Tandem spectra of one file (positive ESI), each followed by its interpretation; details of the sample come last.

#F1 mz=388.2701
97.0291(8) = C5H5O2+ / 208.2061(34) = C14H26N+ / 220.2060(27) = C15H26N+ / 226.2162(13) / 232.2064(9) / 238.2172(9) = C15H28NO+ / 250.2167(26) = C16H28NO+ / 262.2172(9) = C17H28NO+ / 292.2278(7) = C18H30NO2+ (loss of C2H8O4) / 322.2382(12) = C19H32NO3+ (loss of CH6O3) / 340.2484(45) = C19H34NO4+ (loss of CH4O2) / 352.2489(50) = C20H34NO4+ (loss of 2 H2O) / 370.2590(100) = C20H36NO5+ (loss of H2O) / 388.2702(38) = C20H38NO6+ precursor
-> Composition C20H38NO6+; not identified further. RT 234 s.

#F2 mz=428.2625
143.0317(11) = C4H8NaO4+ / 210.0741(6) = C8H13NNaO4+ / 266.2093(23) = C14H29NNaO2+ / 278.2101(2) / 308.2199(84) = C16H31NNaO3+ / 338.2313(7) = C17H33NNaO4+ (loss of C3H6O3) / 392.2412(16) / 428.2623(100) = C20H39NNaO7+ precursor
-> C20H39NNaO7+; most likely C20H39NO7 as [M+Na]+. No structure assigned. RT 235 s.

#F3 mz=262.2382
83.0863(3) = C6H11+ / 90.9772(10) / 93.0703(3) = C7H9+ / 95.0860(9) = C7H11+ / 97.1016(4) = C7H13+ / 121.1012(4) = C9H13+ / 196.2061(7) = C13H26N+ (loss of CH6O3) / 198.2219(4) = C13H28N+ (loss of CH2O2 + H2O) / 208.2064(6) = C14H26N+ (loss of 3 H2O) / 214.2171(23) = C13H28NO+ (loss of CH4O2) / 226.2167(38) = C14H28NO+ (loss of 2 H2O) / 238.9128(3) / 244.2277(41) = C14H30NO2+ (loss of H2O) / 262.2379(100) = C14H32NO3+ precursor
-> C14H32NO3+; most likely C14H31NO3 as [M+H]+. No structure assigned. RT 235 s.

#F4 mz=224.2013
79.0550(8) = C6H7+ / 81.0706(14) = C6H9+ / 82.0659(3) = C5H8N+ / 91.0549(5) = C7H7+ / 93.0705(5) = C7H9+ / 94.0658(4) = C6H8N+ / 95.0861(12) = C7H11+ / 105.0704(4) = C8H9+ / 108.0813(5) = C7H10N+ / 109.1017(6) = C8H13+ / 119.0860(3) = C9H11+ / 194.1907(15) = C13H24N+ (loss of CH2O) / 206.1907(14) = C14H24N+ (loss of H2O) / 224.2012(100) = C14H26NO+ precursor
-> Composition C14H26NO+; not identified further. RT 238 s.

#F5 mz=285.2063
81.0706(17) = C6H9+ / 91.0548(24) = C7H7+ / 95.0862(18) = C7H11+ / 107.0860(19) = C8H11+ / 109.1017(33) = C8H13+ / 119.0859(30) = C9H11+ / 133.1014(100) = C10H13+ / 135.1174(33) = C10H15+ / 147.1177(18) = C11H15+ / 151.1118(36) = C10H15O+ / 161.0966(26) / 249.1864(38) = C16H25O2+ (loss of 2 H2O) / 267.1961(46) = C16H27O3+ (loss of H2O) / 285.2072(25) = C16H29O4+ precursor
-> Composition C16H29O4+; not identified further. RT 239 s.

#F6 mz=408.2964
84.0451(13) = C4H6NO+ / 95.0861(10) = C7H11+ / 97.0290(19) = C5H5O2+ / 102.0555(8) = C4H8NO2+ / 222.2219(14) = C15H28N+ / 228.2325(28) = C14H30NO+ / 252.2325(30) / 270.2430(45) = C16H32NO2+ / 312.2534(14) = C18H34NO3+ (loss of C2H8O4) / 324.2535(12) = C19H34NO3+ (loss of CH8O4) / 354.2645(26) = C20H36NO4+ (loss of 3 H2O) / 372.2750(79) = C20H38NO5+ (loss of 2 H2O) / 390.2855(100) = C20H40NO6+ (loss of H2O) / 408.2957(25) = C20H42NO7+ precursor
-> C20H42NO7+; most likely C20H41NO7 as [M+H]+. No structure assigned. RT 241 s.
Candidates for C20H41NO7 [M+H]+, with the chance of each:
CCCCCCCCCCCC(O)C(CO)NC(C=O)C(O)C(O)C(O)CO (in silico): 0.10
something else: 0.90

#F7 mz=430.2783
76.9320(2) / 76.9359(2) / 136.1658(1) / 143.0317(11) = C4H8NaO4+ / 268.2253(17) = C14H31NNaO2+ / 280.2280(2) / 307.7242(2) / 310.2357(65) = C16H33NNaO3+ / 340.2459(8) = C17H35NNaO4+ (loss of C3H6O3) / 340.8198(2) / 394.2562(17) / 430.2780(100) = C20H41NNaO7+ precursor
-> C20H41NNaO7+; most likely C20H41NO7 as [M+Na]+. No structure assigned. RT 241 s.

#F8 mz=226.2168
79.0550(4) = C6H7+ / 81.0706(9) = C6H9+ / 82.0659(4) = C5H8N+ / 83.0499(3) = C5H7O+ / 83.0862(6) = C6H11+ / 93.0705(6) = C7H9+ / 95.0861(8) = C7H11+ / 97.1018(3) = C7H13+ / 107.0859(4) = C8H11+ / 109.1017(4) = C8H13+ / 121.1015(4) = C9H13+ / 196.2063(21) = C13H26N+ (loss of CH2O) / 208.2063(14) = C14H26N+ (loss of H2O) / 226.2168(100) = C14H28NO+ precursor
-> Composition C14H28NO+; not identified further. RT 242 s.

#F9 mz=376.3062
142.1593(11) = C9H20N+ / 190.1077(4) = C8H16NO4+ / 214.2533(5) = C14H32N+ / 226.2533(9) = C15H32N+ / 260.1863(2) / 274.2015(11) = C14H28NO4+ / 340.2849(3) / 358.2956(100) = C20H40NO4+ (loss of H2O) / 376.3062(37) = C20H42NO5+ precursor
-> Composition C20H42NO5+; not identified further. RT 243 s.

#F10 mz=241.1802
79.0550(24) = C6H7+ / 81.0707(51) = C6H9+ / 83.0862(28) = C6H11+ / 93.0705(29) = C7H9+ / 95.0862(64) = C7H11+ / 97.1019(63) = C7H13+ / 107.0862(45) = C8H11+ / 109.1016(33) = C8H13+ / 125.0965(77) = C8H13O+ / 131.0859(27) = C10H11+ / 187.1481(30) = C14H19+ (loss of 3 H2O) / 205.1592(28) = C14H21O+ (loss of 2 H2O) / 223.1696(100) = C14H23O2+ (loss of H2O) / 241.1804(83) = C14H25O3+ precursor
-> Level 3: related to FA 18:2;O, with -C4H8 (-56.0626 Da). Ion C14H25O3+, neutral C14H24O3. The scaffold is a hypothesis. RT 248 s.

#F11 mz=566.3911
85.0291(5) = C4H5O2+ / 142.1599(6) = C9H20N+ / 170.1912(3) / 190.1078(3) / 242.2848(16) = C16H36N+ / 254.2850(7) = C17H36N+ / 274.2021(3) / 314.3076(5) = C19H40NO2+ / 368.3153(14) / 386.3272(24) = C22H44NO4+ / 404.3373(18) = C22H46NO5+ / 530.3696(32) = C28H52NO8+ (loss of 2 H2O) / 548.3801(100) = C28H54NO9+ (loss of H2O) / 566.3912(75) = C28H56NO10+ precursor
-> C28H56NO10+; most likely C28H55NO10 as [M+H]+. No structure assigned. RT 251 s.

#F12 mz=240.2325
76.9293(3) / 79.0550(6) = C6H7+ / 81.0707(10) = C6H9+ / 83.0863(12) = C6H11+ / 86.0613(3) = C4H8NO+ / 93.0706(5) = C7H9+ / 95.0860(8) = C7H11+ / 97.1017(4) = C7H13+ / 109.1018(7) = C8H13+ / 121.1017(3) = C9H13+ / 135.1169(3) / 210.2218(22) = C14H28N+ (loss of CH2O) / 222.2224(14) = C15H28N+ (loss of H2O) / 240.2326(100) = C15H30NO+ precursor
-> Composition C15H30NO+; not identified further. RT 253 s.

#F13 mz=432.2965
80.0505(3) / 81.0709(4) / 95.0864(4) / 162.0773(4) / 234.2219(10) = C16H28N+ / 246.2218(11) / 252.2320(8) / 276.2320(7) / 348.2537(4) = C21H34NO3+ (loss of CH8O4) / 366.2650(18) = C21H36NO4+ (loss of CH6O3) / 368.2807(4) / 378.2644(18) = C22H36NO4+ (loss of 3 H2O) / 396.2748(100) = C22H38NO5+ (loss of 2 H2O) / 414.2854(28) = C22H40NO6+ (loss of H2O)
-> C22H42NO7+; most likely C22H41NO7 as [M+H]+. No structure assigned. RT 254 s.

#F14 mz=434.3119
80.0501(7) = C5H6N+ / 97.0293(6) = C5H5O2+ / 236.2369(27) / 248.2377(19) / 254.2479(12) = C16H32NO+ / 266.2474(15) / 278.2475(11) / 332.2599(6) = C21H34NO2+ / 350.2703(6) = C21H36NO3+ (loss of CH8O4) / 368.2800(38) = C21H38NO4+ (loss of CH6O3) / 380.2797(37) = C22H38NO4+ (loss of 3 H2O) / 398.2904(100) = C22H40NO5+ (loss of 2 H2O) / 416.3002(37) / 434.3114(19) = C22H44NO7+ precursor
-> C22H44NO7+; most likely C22H43NO7 as [M+H]+. No structure assigned. RT 259 s.

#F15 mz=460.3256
80.0503(11) = C5H6N+ / 81.0708(6) = C6H9+ / 95.0863(8) = C7H11+ / 97.0289(5) = C5H5O2+ / 142.0738(4) / 262.2514(10) / 280.2656(6) = C18H34NO+ / 304.2635(9) / 376.2840(6) / 394.2962(32) = C23H40NO4+ (loss of CH6O3) / 406.2969(34) = C24H40NO4+ (loss of 3 H2O) / 424.3063(100) = C24H42NO5+ (loss of 2 H2O) / 442.3181(40) = C24H44NO6+ (loss of H2O) / 460.3277(10) = C24H46NO7+ precursor
-> Composition C24H46NO7+; not identified further. RT 263 s.

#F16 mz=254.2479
79.0550(3) = C6H7+ / 81.0707(6) = C6H9+ / 82.0658(3) = C5H8N+ / 83.0864(4) = C6H11+ / 93.0705(5) = C7H9+ / 95.0861(7) = C7H11+ / 107.0861(3) = C8H11+ / 109.1016(3) = C8H13+ / 121.1016(3) = C9H13+ / 142.1592(7) = C9H20N+ / 170.1909(3) = C11H24N+ (loss of C5H8O) / 224.2378(14) = C15H30N+ (loss of CH2O) / 236.2378(13) = C16H30N+ (loss of H2O) / 254.2482(100) = C16H32NO+ precursor
-> Composition C16H32NO+; not identified further. RT 265 s.

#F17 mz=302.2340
81.0707(8) = C6H9+ / 83.0862(5) = C6H11+ / 88.0399(8) = C3H6NO2+ / 95.0863(10) = C7H11+ / 97.1019(5) = C7H13+ / 109.1017(5) = C8H13+ / 114.0554(16) = C5H8NO2+ / 208.2061(11) = C14H26N+ (loss of C2H6O4) / 220.2061(10) = C15H26N+ (loss of CH6O4) / 237.9089(6) / 238.2177(5) = C15H28NO+ (loss of CH2O2 + H2O) / 254.2119(100) = C15H28NO2+ (loss of CH4O2) / 266.2116(26) = C16H28NO2+ (loss of 2 H2O) / 284.2223(61) = C16H30NO3+ (loss of H2O)
-> C16H32NO4+; most likely C16H31NO4 as [M+H]+. No structure assigned. RT 265 s.
Candidates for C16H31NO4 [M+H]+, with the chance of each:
CCCCCCCCCC=CC(O)C(CO)NCC(=O)O (in silico): 0.14
something else: 0.86

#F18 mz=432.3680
170.1905(11) = C11H24N+ / 190.1076(6) = C8H16NO4+ / 270.3159(5) = C18H40N+ / 282.3158(7) = C19H40N+ / 288.2169(3) / 302.2328(10) = C16H32NO4+ / 396.3468(3) / 414.3583(100) = C24H48NO4+ (loss of H2O) / 432.3688(39) = C24H50NO5+ precursor
-> C24H50NO5+; most likely C24H49NO5 as [M+H]+. No structure assigned. Class: Organooxygen compounds. RT 281 s.

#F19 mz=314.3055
128.1436(2) = C8H18N+ / 142.1593(13) = C9H20N+ / 156.1749(3) = C10H22N+ / 170.1903(9) = C11H24N+ / 187.8280(1) / 217.1781(1) / 254.2844(21) = C17H36N+ (loss of C2H4O2) / 272.0958(1) / 307.7861(1) / 314.3057(100) = C19H40NO2+ precursor
-> Composition C19H40NO2+; not identified further. RT 283 s.

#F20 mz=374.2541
81.0706(5) = C6H9+ / 88.0400(14) = C3H6NO2+ / 95.0862(6) = C7H11+ / 106.0504(94) = C3H8NO3+ / 109.1017(5) = C8H13+ / 205.1958(4) = C15H25+ / 264.2325(17) = C17H30NO+ / 287.2225(8) = C16H31O4+ (loss of C3H5NO2) / 292.2274(100) = C18H30NO2+ (loss of CH6O4) / 310.2379(64) = C18H32NO3+ (loss of CH2O2 + H2O) / 320.2223(6) = C19H30NO3+ (loss of 3 H2O) / 328.2497(6) = C18H34NO4+ (loss of CH2O2) / 338.2329(22) = C19H32NO4+ (loss of 2 H2O) / 356.2434(76) = C19H34NO5+ (loss of H2O)
-> C19H36NO6+; most likely C19H35NO6 as [M+H]+. No structure assigned. RT 289 s.
Candidates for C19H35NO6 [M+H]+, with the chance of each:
O=C(O)CCCCCCCCCCCCCCC(=O)NC(CO)C(=O)O (in silico): 0.20
something else: 0.80

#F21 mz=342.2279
76.0400(21) = C2H6NO2+ / 93.0704(12) = C7H9+ / 95.0861(11) = C7H11+ / 121.1016(35) = C9H13+ / 135.1168(15) = C10H15+ / 137.0963(23) = C9H13O+ / 153.0912(12) = C9H13O2+ / 213.1638(11) = C16H21+ / 231.1748(13) = C16H23O+ / 249.1852(100) = C16H25O2+ (loss of C2H7NO3) / 260.2005(12) / 278.2117(98) = C17H28NO2+ (loss of CH2O2 + H2O) / 296.2223(51) = C17H30NO3+ (loss of CH2O2) / 324.2171(37) = C18H30NO4+ (loss of H2O)
-> C18H32NO5+; most likely C18H31NO5 as [M+H]+. No structure assigned. RT 289 s.

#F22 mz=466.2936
86.0971(20) = C5H12N+ / 104.1076(83) = C5H14NO+ / 125.0004(6) = C2H6O4P+ / 184.0737(100) = C5H15NO4P+ / 307.7591(3) / 448.2823(7) = C22H43NO6P+ (loss of H2O) / 466.2936(16) = C22H45NO7P+ precursor
-> LPC 14:1, C22H44NO7P, [M+H]+; lysophosphatidylcholine by its class-specific fragments. Double-bond position and branching are not determined. RT 294 s.

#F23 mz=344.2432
76.0401(22) = C2H6NO2+ / 81.0707(12) = C6H9+ / 95.0862(13) = C7H11+ / 109.1016(10) = C8H13+ / 121.1016(10) = C9H13+ / 135.1170(11) = C10H15+ / 205.1954(16) = C15H25+ / 223.2059(12) = C15H27O+ / 269.2114(19) = C16H29O3+ (loss of C2H5NO2) / 280.2274(41) = C17H30NO2+ (loss of CH2O2 + H2O) / 287.2220(100) = C16H31O4+ (loss of C2H3NO) / 298.2381(11) = C17H32NO3+ (loss of CH2O2) / 308.2224(11) = C18H30NO3+ (loss of 2 H2O) / 326.2330(30) = C18H32NO4+ (loss of H2O)
-> C18H34NO5+; most likely C18H33NO5 as [M+H]+. No structure assigned. RT 300 s.
Candidates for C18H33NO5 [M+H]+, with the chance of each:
16-(carboxymethylamino)-16-oxohexadecanoic acid, O=C(O)CCCCCCCCCCCCCCC(=O)NCC(=O)O (in silico): 0.22
something else: 0.78

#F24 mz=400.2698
81.0706(9) = C6H9+ / 88.0400(17) = C3H6NO2+ / 93.0705(8) = C7H9+ / 95.0861(7) = C7H11+ / 106.0504(100) = C3H8NO3+ / 121.1016(19) = C9H13+ / 135.1171(16) = C10H15+ / 277.2166(20) = C18H29O2+ / 290.2480(7) = C19H32NO+ / 318.2431(92) = C20H32NO2+ (loss of CH6O4) / 336.2537(68) = C20H34NO3+ (loss of CH2O2 + H2O) / 354.2639(6) / 364.2485(28) = C21H34NO4+ (loss of 2 H2O) / 382.2592(85) = C21H36NO5+ (loss of H2O)
-> C21H38NO6+; most likely C21H37NO6 as [M+H]+. No structure assigned. RT 303 s.

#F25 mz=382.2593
93.0708(5) = C7H9+ / 96.0452(5) = C5H6NO+ / 107.0861(5) = C8H11+ / 121.1017(11) = C9H13+ / 135.1173(9) = C10H15+ / 149.1328(4) = C11H17+ / 277.2173(8) = C18H29O2+ / 290.2476(8) / 300.2326(8) = C20H30NO+ (loss of CH6O4) / 318.2054(5) / 318.2433(100) = C20H32NO2+ (loss of CH2O2 + H2O) / 336.2534(59) = C20H34NO3+ (loss of CH2O2) / 364.2477(24) / 382.2596(67) = C21H36NO5+ precursor
-> Ion formula probably C21H36NO5+. Possibly an in-source product of F24. RT 304 s.

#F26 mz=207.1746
81.0706(28) = C6H9+ / 91.0549(16) = C7H7+ / 93.0705(18) = C7H9+ / 95.0861(29) = C7H11+ / 107.0861(21) = C8H11+ / 109.1017(29) = C8H13+ (loss of C6H10O) / 119.0860(31) = C9H11+ (loss of C5H12O) / 121.1016(16) = C9H13+ (loss of C5H10O) / 123.1172(21) = C9H15+ (loss of C5H8O) / 133.1015(45) = C10H13+ (loss of C4H10O) / 147.1170(23) = C11H15+ (loss of C3H8O) / 163.1483(15) = C12H19+ (loss of C2H4O) / 189.1641(100) = C14H21+ (loss of H2O) / 207.1747(84) = C14H23O+ precursor
-> Composition C14H23O+; not identified further. RT 307 s.

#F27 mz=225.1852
81.0706(33) = C6H9+ / 83.0862(26) = C6H11+ / 93.0706(16) = C7H9+ / 95.0862(42) = C7H11+ / 97.1018(33) = C7H13+ / 107.0861(23) = C8H11+ / 109.1017(37) = C8H13+ / 119.0859(24) = C9H11+ / 123.1172(24) = C9H15+ / 133.1015(42) / 147.1170(26) = C11H15+ (loss of C3H10O2) / 165.1641(22) = C12H21+ (loss of C2H4O2) / 189.1641(100) = C14H21+ (loss of 2 H2O) / 207.1746(55) = C14H23O+ (loss of H2O)
-> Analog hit: 12-Hydroxy lauric acid | O=C(O)CCCCCCCCCCCO | [M+H-H2O]+ | delta +26.0157 | +C2H2. Ion formula C14H25O2+. Probably C2H2 more (two carbons and a double bond); the site is not known. RT 307 s.

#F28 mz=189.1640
79.0548(7) = C6H7+ / 81.0706(14) = C6H9+ / 91.0550(24) = C7H7+ (loss of C7H14) / 93.0705(10) = C7H9+ (loss of C7H12) / 95.0863(25) = C7H11+ (loss of C7H10) / 105.0705(24) = C8H9+ (loss of C6H12) / 107.0859(18) = C8H11+ (loss of C6H10) / 118.9498(7) / 119.0860(35) = C9H11+ (loss of C5H10) / 121.1018(9) = C9H13+ (loss of C5H8) / 133.1015(57) = C10H13+ (loss of C4H8) / 147.1170(35) = C11H15+ (loss of C3H6) / 161.1329(13) = C12H17+ (loss of C2H4) / 189.1641(100) = C14H21+ precursor
-> Composition C14H21+; not identified further. May be an in-source fragment. RT 307 s.

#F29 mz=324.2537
79.0552(6) = C6H7+ / 81.0707(7) = C6H9+ / 95.0860(6) = C7H11+ / 133.1016(8) = C10H13+ / 135.1170(7) = C10H15+ / 159.1170(7) = C12H15+ / 270.2217(9) = C19H28N+ (loss of 3 H2O) / 277.2173(14) = C18H29O2+ (loss of CH5NO) / 283.1584(9) / 288.2321(22) / 289.2193(7) / 301.1684(6) / 306.2432(100) = C19H32NO2+ (loss of H2O) / 324.2537(89) = C19H34NO3+ precursor
-> Composition C19H34NO3+; not identified further. RT 313 s.

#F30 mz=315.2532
81.0706(97) = C6H9+ / 83.0862(10) = C6H11+ / 93.0705(16) = C7H9+ / 95.0861(100) = C7H11+ / 107.0862(12) = C8H11+ / 109.1016(49) = C8H13+ / 121.1017(14) = C9H13+ / 123.1172(31) = C9H15+ / 133.1014(14) = C10H13+ / 135.1167(13) = C10H15+ / 137.1329(18) = C10H17+ / 175.1483(19) / 195.1380(13) / 279.2324(47) = C18H31O2+ (loss of 2 H2O)
-> C18H35O4+; most likely C18H34O4 as [M+H]+. No structure assigned. RT 314 s.
Candidates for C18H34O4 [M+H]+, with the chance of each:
18-hydroxy-(9,10)-epoxy-octadecanoate, O=C(O)CCCCCCCC1OC1CCCCCCCCO: 0.10
something else: 0.90

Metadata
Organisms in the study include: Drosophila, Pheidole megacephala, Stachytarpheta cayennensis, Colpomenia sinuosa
MS platform: Q Exactive
Extract: methanol-water (4:1)
Material: insect
Method: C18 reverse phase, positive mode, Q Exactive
Latitude and longitude as deposited: 21.63 N, 158.04 W
Study: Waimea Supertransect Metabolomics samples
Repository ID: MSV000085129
